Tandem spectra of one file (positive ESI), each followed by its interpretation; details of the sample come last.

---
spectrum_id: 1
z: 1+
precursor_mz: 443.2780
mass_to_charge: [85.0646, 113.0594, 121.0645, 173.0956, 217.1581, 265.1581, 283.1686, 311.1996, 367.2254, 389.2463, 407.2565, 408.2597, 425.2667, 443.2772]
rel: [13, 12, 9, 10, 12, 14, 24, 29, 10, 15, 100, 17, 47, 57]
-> Ion formula C27H39O5+; adduct and structure open. Retention time: 332 s.
Fragment ions: 443.2772: C27H39O5+ precursor | 425.2667: C27H37O4+ loss of H2O | 407.2565: C27H35O3+ loss of 2 H2O | 389.2463: C27H33O2+ loss of 3 H2O | 367.2254: C24H31O3+ loss of C3H8O2 | 311.1996: C21H27O2+ | 283.1686: C19H23O2+ | 265.1581: C19H21O+ | 217.1581: C15H21O+ | 173.0956: C12H13O+ | 121.0645: C8H9O+ | 113.0594: C6H9O2+ | 85.0646: C5H9O+

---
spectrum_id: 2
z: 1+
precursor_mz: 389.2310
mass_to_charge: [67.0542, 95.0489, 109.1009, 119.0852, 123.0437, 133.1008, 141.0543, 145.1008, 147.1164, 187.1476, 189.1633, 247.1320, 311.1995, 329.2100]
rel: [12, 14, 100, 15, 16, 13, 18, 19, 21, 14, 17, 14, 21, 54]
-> Ion formula C23H33O5+; adduct and structure open. Likely class: Prenol lipids. Retention time: 332 s.
Fragment ions: 329.2100: C21H29O3+ loss of C2H4O2 | 311.1995: C21H27O2+ loss of C2H6O3 | 247.1320: C15H19O3+ | 189.1633: C14H21+ | 187.1476: C14H19+ | 147.1164: C11H15+ | 145.1008: C11H13+ | 141.0543: C7H9O3+ | 133.1008: C10H13+ | 123.0437: C7H7O2+ | 119.0852: C9H11+ | 109.1009: C8H13+ | 95.0489: C6H7O+ | 67.0542: C5H7+

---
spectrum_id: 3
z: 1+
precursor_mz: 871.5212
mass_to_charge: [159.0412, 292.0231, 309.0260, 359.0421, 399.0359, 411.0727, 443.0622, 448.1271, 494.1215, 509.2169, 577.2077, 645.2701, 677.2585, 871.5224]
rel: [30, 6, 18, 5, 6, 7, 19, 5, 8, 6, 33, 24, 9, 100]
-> Unknown. Retention time: 333 s.

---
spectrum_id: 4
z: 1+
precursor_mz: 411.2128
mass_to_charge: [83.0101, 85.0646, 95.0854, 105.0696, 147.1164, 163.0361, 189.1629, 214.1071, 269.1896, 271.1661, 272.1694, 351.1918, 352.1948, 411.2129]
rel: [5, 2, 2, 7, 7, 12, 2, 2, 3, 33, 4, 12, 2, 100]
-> Ion C23H32NaO5+, likely [M+Na]+ of C23H32O5; structure open. Retention time: 334 s.
Fragment ions: 411.2129: C23H32NaO5+ precursor | 351.1918: C21H28NaO3+ loss of C2H4O2 | 271.1661: C16H24NaO2+ | 269.1896: C19H25O+ | 189.1629: C14H21+ | 163.0361: C7H8NaO3+ | 147.1164: C11H15+ | 105.0696: C8H9+ | 95.0854: C7H11+ | 85.0646: C5H9O+ | 83.0101: C2H4NaO2+

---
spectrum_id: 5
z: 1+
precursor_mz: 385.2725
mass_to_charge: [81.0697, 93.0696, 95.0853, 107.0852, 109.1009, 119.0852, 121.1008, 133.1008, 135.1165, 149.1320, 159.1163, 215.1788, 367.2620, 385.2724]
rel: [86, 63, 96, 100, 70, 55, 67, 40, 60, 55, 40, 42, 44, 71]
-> Ion formula C25H37O3+; adduct and structure open. Likely class: Prenol lipids. Retention time: 334 s.
Fragment ions: 385.2724: C25H37O3+ precursor | 367.2620: C25H35O2+ loss of H2O | 215.1788: C16H23+ | 159.1163: C12H15+ | 149.1320: C11H17+ | 135.1165: C10H15+ | 133.1008: C10H13+ | 121.1008: C9H13+ | 119.0852: C9H11+ | 109.1009: C8H13+ | 107.0852: C8H11+ | 95.0853: C7H11+ | 93.0696: C7H9+ | 81.0697: C6H9+

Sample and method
Organism or sample type: Alternaria
MS platform: Q Exactive
Method: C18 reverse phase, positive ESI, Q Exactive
Time: 3 weeks
Extract: ethyl acetate
Material: fungal culture extract
Project: Chemical and Genetic Fungal Diversity
